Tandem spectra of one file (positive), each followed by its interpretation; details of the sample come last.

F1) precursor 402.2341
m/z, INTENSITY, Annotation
86.0960, 0.693, C5H12N+
87.0543, 0.062, C3H7N2O+
87.0970, 0.048, 
110.0693, 0.054, C5H8N3+
116.0327, 0.030, 
129.1007, 0.296, 
133.0602, 1.000, C4H9N2O3+
134.0609, 0.032, 
143.1175, 0.107, C7H15N2O+
144.0789, 0.061, C10H10N+
146.0606, 0.123, C9H8NO+
157.0950, 0.114, 
159.0924, 0.031, 
171.1118, 0.446, C8H15N2O2+
172.1148, 0.060, 
175.1149, 0.032, 
188.0707, 0.410, C11H10NO2+
189.0751, 0.092, 
197.1307, 0.033, 
205.0981, 0.168, C11H13N2O2+ (loss of C6H19N3O4)
206.0978, 0.043, C15H12N+ (loss of C2H20N4O6)
215.1026, 0.136, C9H15N2O4+ (loss of C8H17N3O2)
225.1591, 0.169, C12H21N2O2+ (loss of C5H11N3O4)
232.1289, 0.456, C9H18N3O4+ (loss of C8H14N2O2)
233.1342, 0.036, 
242.1861, 0.082, C12H24N3O2+ (loss of C5H8N2O4)
270.1816, 0.405, C13H24N3O3+ (loss of C4H8N2O3)
271.1415, 0.039, 
271.1868, 0.054, 
272.1126, 0.037, 
289.1509, 0.388, 
370.6847, 0.031, 
384.2262, 0.053, C17H30N5O5+ (loss of H2O)
385.2050, 0.139, C17H29N4O6+ (loss of NH3)
400.2385, 0.385, 
402.2350, 0.461, C17H32N5O6+ (precursor)
-> Ion C17H32N5O6+, likely [M+H]+ of C17H31N5O6; structure open. Likely class: Polypeptides. Confidence 0.98. Eluted at 51 s.
Ranked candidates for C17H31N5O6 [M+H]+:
  CCC(C)C(N)C(=O)NCC(=O)NC(C(=O)NC(CC(N)=O)C(=O)O)C(C)C (in silico) 0.07
  CC(C)CC(N)C(=O)NCC(=O)NC(C(=O)NC(CC(N)=O)C(=O)O)C(C)C (in silico) 0.05
  something else 0.88

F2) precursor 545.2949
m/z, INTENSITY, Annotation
84.0449, 0.038, 
110.0701, 0.025, 
119.0799, 0.234, 
120.0844, 0.069, 
129.0980, 0.028, 
136.0746, 0.031, 
140.0716, 0.074, C7H10NO2+
153.0959, 0.026, 
167.0832, 0.030, 
167.1183, 0.024, 
169.0960, 0.044, C8H13N2O2+
171.1161, 0.025, 
188.0717, 0.025, 
195.0756, 0.152, C9H11N2O3+
199.1081, 0.027, 
202.1200, 0.059, 
213.0898, 0.063, 
215.1402, 1.000, 
216.1423, 0.097, 
230.1145, 0.585, 
231.1163, 0.069, 
244.1263, 0.041, 
296.1226, 0.032, 
298.1753, 0.061, C14H24N3O4+
303.1687, 0.029, 
314.1350, 0.044, C13H20N3O6+
315.1716, 0.027, 
316.1864, 0.522, 
317.1905, 0.094, 
331.1626, 0.501, C13H23N4O6+
332.1600, 0.066, 
333.1604, 0.026, 
527.2832, 0.268, C23H39N6O8+ (loss of H2O)
528.2853, 0.081, 
543.2786, 0.050, 
543.3202, 0.047, 
-> Ion C23H41N6O9+, likely [M+H]+ of C23H40N6O9; structure open. Confidence 0.96. Eluted at 58 s.
Ranked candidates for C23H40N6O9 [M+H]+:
  CC(C)C(NC(=O)C1CCCN1C(=O)C(NC(=O)C(CCC(N)=O)NC(=O)C(N)C(C)O)C(C)O)C(=O)O (in silico) 0.22
  something else 0.78

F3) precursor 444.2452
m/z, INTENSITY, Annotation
86.0957, 0.061, C5H12N+
130.0491, 0.051, C5H8NO3+
147.0753, 0.101, C5H11N2O3+
173.1280, 0.088, C8H17N2O2+
201.1227, 0.023, 
227.1027, 0.021, 
230.1129, 0.172, C9H16N3O4+
244.1286, 1.000, C10H18N3O4+
245.1314, 0.076, 
-> Ion C19H34N5O7+, likely [M+H]+ of C19H33N5O7; structure open. Confidence 0.98. Eluted at 50 s.
Ranked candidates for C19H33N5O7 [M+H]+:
  CCC(C)C(NC(=O)C(N)CO)C(=O)N1CCCC1C(=O)NC(CCC(N)=O)C(=O)O (in silico) 0.13
  CC(C)CC(NC(=O)C(N)CO)C(=O)N1CCCC1C(=O)NC(CCC(N)=O)C(=O)O (in silico) 0.06
  something else 0.81

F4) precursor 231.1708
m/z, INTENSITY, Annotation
84.0791, 0.072, C5H10N+ (loss of C6H13NO3)
85.0508, 0.031, 
86.0959, 0.807, C5H12N+ (loss of C6H11NO3)
87.1018, 0.110, 
105.0711, 0.063, C8H9+ (loss of C3H14N2O3)
106.0729, 0.085, 
110.0714, 0.035, 
112.0891, 0.030, 
116.0710, 0.321, C5H10NO2+ (loss of C6H13NO)
117.0738, 0.277, 
118.0653, 0.031, 
120.0806, 0.061, C8H10N+ (loss of C3H13NO3)
129.1045, 0.078, 
129.1178, 0.078, 
130.1082, 0.040, 
132.1012, 0.457, C6H14NO2+ (loss of C5H9NO)
143.1171, 0.047, C7H15N2O+ (loss of C4H8O2)
156.0714, 0.033, 
158.0999, 0.030, 
171.1143, 0.081, 
173.1288, 0.075, C8H17N2O2+ (loss of C3H6O)
175.1180, 0.056, 
184.1169, 0.030, 
185.1246, 0.046, 
185.1648, 0.221, C10H21N2O+ (loss of CH2O2)
186.1003, 0.030, 
186.1715, 0.057, 
196.1336, 0.044, C11H18NO2+ (loss of H2O + NH3)
213.1111, 0.058, 
213.1566, 0.051, 
217.1074, 0.048, 
220.0986, 0.034, 
222.7634, 0.035, 
226.1064, 0.033, 
227.0715, 0.034, 
231.1707, 1.000, C11H23N2O3+ (precursor)
-> Ion C11H23N2O3+, likely [M+H]+ of C11H22N2O3; structure open. Likely class: Carboxylic acids and derivatives. Confidence 0.94. Eluted at 56 s.
Ranked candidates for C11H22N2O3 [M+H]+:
  Valylleucine, CC(C)CC(NC(=O)C(N)C(C)C)C(=O)O 0.07
  ValylIsoleucine, CCC(C)C(NC(=O)C(N)C(C)C)C(=O)O 0.07
  Leucylvaline, CC(C)CC(N)C(=O)NC(C(=O)O)C(C)C 0.05
  CCCCNCC(=O)NC(C(=O)O)C(C)C 0.03
  2-(5-aminopentanoylamino)-4-methylpentanoic acid, CC(C)CC(NC(=O)CCCCN)C(=O)O 0.03
  something else 0.75

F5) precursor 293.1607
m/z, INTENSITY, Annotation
83.0602, 0.114, C4H7N2+
86.0964, 0.046, C5H12N+
95.0605, 0.080, C5H7N2+ (loss of C9H14N2O3)
107.0595, 0.025, 
109.0628, 0.020, 
110.0712, 0.033, 
120.0830, 0.021, 
122.0711, 0.022, 
124.0862, 0.039, C6H10N3+ (loss of C8H11NO3)
129.1008, 0.017, 
134.0714, 0.083, C7H8N3+ (loss of C7H13NO3)
136.0869, 0.102, C7H10N3+ (loss of C7H11NO3)
137.1064, 0.089, C8H13N2+ (loss of C6H8N2O3)
138.1023, 0.023, 
139.1227, 0.146, C8H15N2+ (loss of C6H6N2O3)
149.0806, 0.023, 
202.1322, 0.022, 
204.1499, 0.036, C12H18N3+ (loss of C2H3NO3)
219.1604, 0.823, C12H19N4+ (loss of C2H2O3)
220.1616, 0.075, 
221.1752, 0.257, C12H21N4+ (loss of C2O3)
222.1776, 0.035, 
231.1612, 0.019, 
247.1549, 0.643, C13H19N4O+ (loss of CH2O2)
248.1561, 0.090, 
249.1708, 0.031, 
265.1660, 0.169, C13H21N4O2+ (loss of CO)
266.1688, 0.023, 
275.1497, 0.138, C14H19N4O2+ (loss of H2O)
276.1535, 0.017, 
293.1606, 1.000, C14H21N4O3+ (precursor)
-> Ion formula C14H21N4O3+; adduct and structure open. Likely class: Carboxylic acids and derivatives. Confidence 0.99. Eluted at 51 s.
Ranked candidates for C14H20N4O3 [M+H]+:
  CC(C)CC1NC=CN(C(Cc2cnc[nH]2)C(=O)O)C1=O (in silico) 0.10
  something else 0.90

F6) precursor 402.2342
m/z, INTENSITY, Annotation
86.0962, 0.592, C5H12N+
87.0536, 0.041, 
110.0706, 0.031, 
116.0329, 0.032, 
116.0702, 0.030, 
118.0647, 0.035, 
129.1023, 0.223, C6H13N2O+
133.0606, 1.000, C4H9N2O3+
134.0596, 0.029, 
143.1163, 0.066, 
146.0603, 0.093, C9H8NO+
157.0959, 0.158, C7H13N2O2+
159.0916, 0.028, 
171.1128, 0.663, C8H15N2O2+
172.1153, 0.047, 
188.0697, 0.269, C11H10NO2+
189.0710, 0.072, 
205.0960, 0.124, C11H13N2O2+ (loss of C6H19N3O4)
206.0976, 0.055, 
215.1014, 0.099, C9H15N2O4+ (loss of C8H17N3O2)
225.1601, 0.159, C12H21N2O2+ (loss of C5H11N3O4)
232.1277, 0.661, C9H18N3O4+ (loss of C8H14N2O2)
233.1303, 0.066, 
242.1851, 0.127, C12H24N3O2+ (loss of C5H8N2O4)
270.1807, 0.611, C13H24N3O3+ (loss of C4H8N2O3)
271.1398, 0.034, 
271.1842, 0.098, 
272.1235, 0.058, C11H18N3O5+ (loss of C6H14N2O)
289.1500, 0.391, C11H21N4O5+ (loss of C6H11NO)
290.1508, 0.051, 
384.2250, 0.056, C17H30N5O5+ (loss of H2O)
385.2067, 0.182, C17H29N4O6+ (loss of NH3)
386.2119, 0.031, 
399.2333, 0.030, 
400.2369, 0.326, 
402.2344, 0.447, C17H32N5O6+ (precursor)
-> Ion C17H32N5O6+, likely [M+H]+ of C17H31N5O6; structure open. Likely class: Polypeptides. Confidence 0.99. Eluted at 52 s.
Ranked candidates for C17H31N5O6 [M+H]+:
  CCC(C)C(N)C(=O)NCC(=O)NC(C(=O)NC(CC(N)=O)C(=O)O)C(C)C (in silico) 0.07
  CC(C)CC(N)C(=O)NCC(=O)NC(C(=O)NC(CC(N)=O)C(=O)O)C(C)C (in silico) 0.05
  something else 0.88

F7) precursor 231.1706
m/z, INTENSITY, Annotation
84.0801, 0.092, C5H10N+ (loss of C6H13NO3)
86.0969, 0.563, C5H12N+ (loss of C6H11NO3)
87.0986, 0.060, 
88.1056, 0.028, 
105.0670, 0.064, C3H9N2O2+ (loss of C8H14O)
106.0750, 0.062, 
116.0693, 0.270, C5H10NO2+ (loss of C6H13NO)
117.0744, 0.175, 
118.0759, 0.037, 
129.1017, 0.161, C6H13N2O+ (loss of C5H10O2)
130.0875, 0.064, 
132.1019, 0.509, C6H14NO2+ (loss of C5H9NO)
133.1055, 0.033, 
136.0509, 0.029, 
143.1301, 0.029, 
156.0764, 0.052, 
159.1338, 0.028, 
165.0113, 0.030, 
165.0602, 0.027, 
168.1025, 0.032, C9H14NO2+ (loss of C2H9NO)
170.0615, 0.044, 
171.0954, 0.049, 
171.1116, 0.044, C8H15N2O2+ (loss of C3H8O)
173.1192, 0.041, 
174.1340, 0.027, 
184.1217, 0.051, 
185.1660, 0.168, C10H21N2O+ (loss of CH2O2)
197.1557, 0.029, 
201.1046, 0.032, 
205.7947, 0.031, 
208.1470, 0.030, 
213.1187, 0.092, 
213.1594, 0.038, C11H21N2O2+ (loss of H2O)
214.1772, 0.030, 
224.0854, 0.052, 
231.1702, 1.000, C11H23N2O3+ (precursor)
-> Ion C11H23N2O3+, likely [M+H]+ of C11H22N2O3; structure open. Likely class: Carboxylic acids and derivatives. Confidence 0.94. Eluted at 58 s.
Ranked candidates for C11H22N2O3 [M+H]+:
  Valylleucine, CC(C)CC(NC(=O)C(N)C(C)C)C(=O)O 0.07
  ValylIsoleucine, CCC(C)C(NC(=O)C(N)C(C)C)C(=O)O 0.07
  Leucylvaline, CC(C)CC(N)C(=O)NC(C(=O)O)C(C)C 0.05
  CCCCNCC(=O)NC(C(=O)O)C(C)C 0.03
  2-(5-aminopentanoylamino)-4-methylpentanoic acid, CC(C)CC(NC(=O)CCCCN)C(=O)O 0.03
  something else 0.75

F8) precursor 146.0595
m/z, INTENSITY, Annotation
91.0530, 0.146, C7H7+ (loss of C2HNO)
116.0574, 0.020, 
117.0576, 0.043, 
118.0641, 0.770, C8H8N+ (loss of CO)
119.0684, 0.039, 
146.0597, 1.000, C9H8NO+ (precursor)
-> Ion formula C9H8NO+; adduct and structure open. Confidence 1.00. Eluted at 51 s.

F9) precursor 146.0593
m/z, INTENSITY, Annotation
91.0538, 0.096, C7H7+ (loss of C2HNO)
117.0570, 0.072, 
118.0645, 0.727, C8H8N+ (loss of CO)
119.0657, 0.016, 
146.0594, 1.000, C9H8NO+ (precursor)
-> Ion formula C9H8NO+; adduct and structure open. May be an in-source fragment. Confidence 1.00. Eluted at 50 s.

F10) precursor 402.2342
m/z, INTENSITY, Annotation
86.0960, 0.570, C5H12N+
87.0548, 0.059, C3H7N2O+
110.0709, 0.027, 
116.0706, 0.030, 
129.1021, 0.186, C6H13N2O+
133.0603, 1.000, C4H9N2O3+
134.0640, 0.054, 
142.0667, 0.024, 
143.1159, 0.057, 
144.0825, 0.030, 
146.0578, 0.080, 
157.0966, 0.157, C7H13N2O2+
158.0963, 0.028, 
159.0931, 0.024, 
171.1123, 0.594, C8H15N2O2+
172.1162, 0.054, 
188.0692, 0.342, C11H10NO2+
189.0730, 0.100, 
205.0973, 0.173, C11H13N2O2+ (loss of C6H19N3O4)
206.1001, 0.052, 
215.1034, 0.102, C9H15N2O4+ (loss of C8H17N3O2)
225.1609, 0.123, C12H21N2O2+ (loss of C5H11N3O4)
226.1642, 0.036, 
232.1284, 0.687, C9H18N3O4+ (loss of C8H14N2O2)
233.1322, 0.072, 
242.1844, 0.119, C12H24N3O2+ (loss of C5H8N2O4)
246.1449, 0.027, 
270.1815, 0.567, C13H24N3O3+ (loss of C4H8N2O3)
271.1837, 0.068, 
272.1248, 0.070, 
289.1498, 0.336, C11H21N4O5+ (loss of C6H11NO)
290.1495, 0.050, C15H20N3O3+ (loss of C2H12N2O3)
384.2223, 0.026, 
385.2061, 0.171, C17H29N4O6+ (loss of NH3)
400.2378, 0.323, 
402.2335, 0.442, C17H32N5O6+ (precursor)
-> Ion C17H32N5O6+, likely [M+H]+ of C17H31N5O6; structure open. Likely class: Polypeptides. Confidence 0.99. Eluted at 53 s.
Ranked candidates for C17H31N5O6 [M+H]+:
  CCC(C)C(N)C(=O)NCC(=O)NC(C(=O)NC(CC(N)=O)C(=O)O)C(C)C (in silico) 0.07
  CC(C)CC(N)C(=O)NCC(=O)NC(C(=O)NC(CC(N)=O)C(=O)O)C(C)C (in silico) 0.05
  something else 0.88

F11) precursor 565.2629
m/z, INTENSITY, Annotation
136.0746, 0.147, C8H10NO+
145.0594, 0.029, 
147.0754, 0.040, 
157.0969, 0.055, C7H13N2O2+
185.0929, 0.113, C8H13N2O3+
207.1132, 0.057, C11H15N2O2+
224.0980, 0.020, 
234.1083, 0.047, C8H16N3O5+
242.1144, 0.032, 
244.1297, 0.022, 
313.1534, 0.046, C18H21N2O3+
316.1890, 0.022, 
331.1621, 1.000, 
332.1648, 0.154, 
333.1689, 0.034, 
419.1904, 0.031, 
480.2455, 0.036, 
494.2329, 0.024, 
510.2533, 0.020, 
565.2623, 0.047, C25H37N6O9+ (precursor)
-> Ion C25H37N6O9+, likely [M+H]+ of C25H36N6O9; structure open. Confidence 0.99. Eluted at 58 s.
Ranked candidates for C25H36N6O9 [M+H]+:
  CC(N)C(=O)NC(Cc1ccc(O)cc1)C(=O)N1CCCC1C(=O)NC(CO)C(=O)NCC(=O)NC(C)C(=O)O (in silico) 0.10
  CC(NC(=O)CNC(=O)C(CO)NC(=O)C1CCCN1C(=O)C(C)NC(=O)C(N)Cc1ccc(O)cc1)C(=O)O (in silico) 0.03
  something else 0.87

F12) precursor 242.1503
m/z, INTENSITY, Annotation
75.0305, 0.033, 
84.0444, 0.303, C4H6NO+ (loss of C7H14N2O2)
84.0823, 0.068, 
85.0487, 0.050, 
86.0956, 0.722, C5H12N+ (loss of C6H8N2O3)
102.0533, 0.039, 
105.0704, 0.035, 
110.0711, 0.095, C5H8N3+ (loss of C6H12O3)
116.0686, 0.068, C5H10NO2+ (loss of C6H10N2O)
120.0805, 0.073, C8H10N+ (loss of C3H10N2O3)
121.0643, 0.033, 
129.0651, 0.192, C5H9N2O2+ (loss of C6H11NO)
129.1088, 0.054, 
130.0430, 0.054, 
130.0685, 0.048, 
131.0160, 0.035, 
147.0724, 0.047, 
147.1160, 0.059, 
156.0791, 0.063, 
156.1089, 0.038, 
165.1076, 0.037, 
167.0153, 0.042, 
181.0991, 0.068, 
185.1012, 0.051, 
194.0979, 0.056, 
194.1215, 0.039, 
197.0885, 0.053, 
197.1275, 1.000, C10H17N2O2+ (loss of CH3NO)
198.0943, 0.037, 
198.1317, 0.155, 
201.1331, 0.060, 
215.1415, 0.035, 
225.1223, 0.663, C11H17N2O3+ (loss of NH3)
226.1261, 0.242, 
232.0392, 0.035, 
242.1505, 0.035, C11H20N3O3+ (precursor)
-> Ion C11H20N3O3+, likely [M+H]+ of C11H19N3O3; structure open. Likely class: Carboxylic acids and derivatives. Confidence 0.81. Eluted at 59 s.
Ranked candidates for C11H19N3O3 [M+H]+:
  CC(C)CC1NC(=O)C(CCC(N)=O)NC1=O 0.51
  3-(5-butan-2-yl-3,6-dioxopiperazin-2-yl)propanamide, CCC(C)C1NC(=O)C(CCC(N)=O)NC1=O (in silico) 0.04
  something else 0.45

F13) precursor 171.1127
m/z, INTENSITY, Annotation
75.0243, 0.005, 
75.0576, 0.038, 
86.0965, 0.122, C5H12N+ (loss of C3H3NO2)
87.1004, 0.007, 
96.0798, 0.007, C6H10N+ (loss of C2H5NO2)
97.0646, 0.053, C6H9O+ (loss of C2H6N2O)
98.0965, 0.074, C6H12N+ (loss of C2H3NO2)
100.0764, 0.009, C5H10NO+ (loss of C3H5NO)
101.0350, 0.010, C3H5N2O2+ (loss of C5H10)
102.9696, 0.005, 
104.0352, 0.008, 
110.0670, 0.009, 
114.0408, 0.014, 
114.0893, 0.070, C6H12NO+ (loss of C2H3NO)
115.0530, 0.047, 
115.0867, 0.005, C5H11N2O+ (loss of C3H4O)
126.0910, 0.058, C7H12NO+ (loss of CH3NO)
127.0912, 0.009, 
129.0555, 0.007, 
138.0520, 0.006, 
139.0790, 0.007, 
141.0724, 0.013, 
142.0608, 0.006, 
143.1188, 0.060, C7H15N2O+ (loss of CO)
144.1262, 0.010, 
146.9530, 0.007, 
147.0027, 0.006, 
151.0593, 0.008, 
154.0885, 0.009, 
155.0607, 0.006, 
163.1020, 0.009, 
171.1129, 1.000, C8H15N2O2+ (precursor)
-> Ion C8H15N2O2+, likely [M+H]+ of C8H14N2O2; structure open. Likely class: Carboxylic acids and derivatives. Confidence 0.95. Eluted at 55 s.
Ranked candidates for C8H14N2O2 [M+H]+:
  CCC(C)C1NC(=O)CNC1=O 0.07
  3,3-diethylpiperazine-2,5-dione, CCC1(CC)NC(=O)CNC1=O 0.07
  5,5-diethyl-1,3-diazinane-4,6-dione, CCC1(CC)C(=O)NCNC1=O 0.04
  something else 0.82

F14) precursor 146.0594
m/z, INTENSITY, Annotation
91.0542, 0.168, C7H7+ (loss of C2HNO)
117.0565, 0.048, 
118.0643, 0.872, C8H8N+ (loss of CO)
119.0677, 0.032, 
146.0589, 1.000, C9H8NO+ (precursor)
-> Ion formula C9H8NO+; adduct and structure open. May be an in-source fragment. Confidence 1.00. Eluted at 51 s.

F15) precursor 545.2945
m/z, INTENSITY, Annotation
86.0961, 0.057, C5H12N+
101.0691, 0.034, 
119.0815, 0.195, C4H11N2O2+
120.0843, 0.041, 
129.1047, 0.043, 
136.0761, 0.036, 
140.0701, 0.074, C7H10NO2+
159.0922, 0.027, 
171.1118, 0.047, C8H15N2O2+
178.0474, 0.027, 
181.0971, 0.058, C9H13N2O2+
185.0949, 0.030, 
186.0907, 0.027, 
195.0766, 0.057, C9H11N2O3+
199.1072, 0.088, C9H15N2O3+
202.1171, 0.041, C8H16N3O3+
205.0979, 0.026, 
213.0853, 0.034, 
215.1395, 1.000, C10H19N2O3+
216.1433, 0.111, 
230.1142, 0.427, 
231.1172, 0.077, 
244.1305, 0.084, 
298.1771, 0.053, 
303.1609, 0.035, 
313.1551, 0.025, 
314.1378, 0.033, 
316.1866, 0.415, 
317.1950, 0.120, 
331.1611, 0.629, C13H23N4O6+
332.1592, 0.098, 
333.1705, 0.025, 
527.2831, 0.180, C23H39N6O8+ (loss of H2O)
528.2874, 0.064, 
543.2944, 0.041, 
545.2926, 0.112, C23H41N6O9+ (precursor)
-> Ion C23H41N6O9+, likely [M+H]+ of C23H40N6O9; structure open. Likely class: Carboxylic acids and derivatives. Confidence 0.97. Eluted at 56 s.
Ranked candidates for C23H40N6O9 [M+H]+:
  CC(C)C(NC(=O)C1CCCN1C(=O)C(NC(=O)C(CCC(N)=O)NC(=O)C(N)C(C)O)C(C)O)C(=O)O (in silico) 0.22
  something else 0.78

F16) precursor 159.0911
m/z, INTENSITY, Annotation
82.0517, 0.008, 
115.0538, 0.061, C9H7+ (loss of CH4N2)
116.0550, 0.010, 
117.0573, 0.090, 
118.0585, 0.023, 
119.0651, 0.017, 
126.9668, 0.005, 
130.0635, 0.115, C9H8N+ (loss of CH3N)
131.0624, 0.018, 
132.0435, 0.008, 
132.0798, 0.243, C9H10N+ (loss of HCN)
133.0858, 0.006, 
142.0332, 0.011, 
142.0638, 0.062, C10H8N+ (loss of NH3)
143.0754, 0.011, 
157.0746, 0.017, 
157.1021, 0.009, 
159.0916, 1.000, C10H11N2+ (precursor)
-> Ion C10H11N2+, likely [M+H]+ of C10H10N2; structure open. Confidence 0.95. Eluted at 52 s.
Ranked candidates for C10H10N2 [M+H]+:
  1,2,3,4-tetrahydropyrrolo[2,3-b]indole, c1ccc2c3c([nH]c2c1)NCC3 0.29
  4-(1H-pyridin-4-ylidene)-1H-pyridine, C1=CC(=C2C=CNC=C2)C=CN1 0.07
  3-(aziridin-2-yl)-1H-indole, c1ccc2c(C3CN3)c[nH]c2c1 0.05
  1,2,3,4-tetrahydropyrrolo[3,4-b]indole, c1ccc2c3c([nH]c2c1)CNC3 0.05
  2-(1H-indol-3-yl)ethanimine, N=CCc1c[nH]c2ccccc12 0.04
  something else 0.50

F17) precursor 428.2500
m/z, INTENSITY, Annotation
86.0956, 0.058, C5H12N+
118.0650, 0.035, 
130.0496, 0.067, C5H8NO3+
132.0806, 0.022, 
144.0792, 0.035, 
146.0599, 0.090, C9H8NO+
147.0758, 0.148, C5H11N2O3+
157.1340, 0.061, C8H17N2O+
159.0918, 0.021, 
188.0703, 0.230, C11H10NO2+
205.0965, 0.080, C11H13N2O2+
227.1023, 0.027, 
244.1288, 1.000, C10H18N3O4+ (loss of C9H16N2O2)
245.1317, 0.093, 
-> Ion C19H34N5O6+, likely [M+H]+ of C19H33N5O6; structure open. Likely class: Polypeptides. Confidence 0.97. Eluted at 50 s.
Ranked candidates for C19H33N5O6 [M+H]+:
  CC(C)CC(NC(=O)C(C)N)C(=O)N1CCCC1C(=O)NC(CCC(N)=O)C(=O)O (in silico) 0.13
  CCC(C)C(NC(=O)C(C)N)C(=O)N1CCCC1C(=O)NC(CCC(N)=O)C(=O)O (in silico) 0.08
  something else 0.79

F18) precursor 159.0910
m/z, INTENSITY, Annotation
88.9923, 0.010, 
89.0411, 0.011, 
106.0696, 0.006, 
115.0549, 0.075, C9H7+ (loss of CH4N2)
117.0580, 0.096, 
118.0592, 0.035, 
118.9474, 0.010, 
119.1401, 0.007, 
128.0491, 0.010, 
130.0639, 0.140, C9H8N+ (loss of CH3N)
131.0648, 0.012, 
132.0803, 0.280, C9H10N+ (loss of HCN)
133.0849, 0.024, 
136.9580, 0.007, 
140.0554, 0.011, 
141.9449, 0.006, 
142.0452, 0.009, 
142.0670, 0.030, 
143.0717, 0.029, 
144.0840, 0.008, 
159.0909, 1.000, C10H11N2+ (precursor)
-> Ion C10H11N2+, likely [M+H]+ of C10H10N2; structure open. Confidence 0.96. Eluted at 52 s.
Ranked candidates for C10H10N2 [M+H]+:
  1,2,3,4-tetrahydropyrrolo[2,3-b]indole, c1ccc2c3c([nH]c2c1)NCC3 0.29
  4-(1H-pyridin-4-ylidene)-1H-pyridine, C1=CC(=C2C=CNC=C2)C=CN1 0.07
  3-(aziridin-2-yl)-1H-indole, c1ccc2c(C3CN3)c[nH]c2c1 0.05
  1,2,3,4-tetrahydropyrrolo[3,4-b]indole, c1ccc2c3c([nH]c2c1)CNC3 0.05
  2-(1H-indol-3-yl)ethanimine, N=CCc1c[nH]c2ccccc12 0.04
  something else 0.50

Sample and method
Study organism: Escherichia coli
Instrument: maXis 4G
Run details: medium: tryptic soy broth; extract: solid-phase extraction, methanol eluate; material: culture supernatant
Study: AMG Bloom Attack
